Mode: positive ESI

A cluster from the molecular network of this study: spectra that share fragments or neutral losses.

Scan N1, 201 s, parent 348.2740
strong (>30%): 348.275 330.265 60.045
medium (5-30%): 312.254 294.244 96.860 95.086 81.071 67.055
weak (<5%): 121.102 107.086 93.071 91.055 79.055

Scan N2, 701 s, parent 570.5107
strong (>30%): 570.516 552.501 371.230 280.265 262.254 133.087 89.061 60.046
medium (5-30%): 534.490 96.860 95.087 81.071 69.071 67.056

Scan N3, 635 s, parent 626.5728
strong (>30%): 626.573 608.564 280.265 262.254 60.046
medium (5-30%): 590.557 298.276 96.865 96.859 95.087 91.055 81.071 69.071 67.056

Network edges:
N3 - N2: 56.062 (+C4H8)
N3 - N1: 278.299 (+C20H38)

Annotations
N3: [M+H]+ of Cer 38:1;O4, C38H75NO5.
N2: Ion formula C34H68NO5+; adduct and structure open.
N1: Ion formula C18H38NO5+; adduct and structure open.
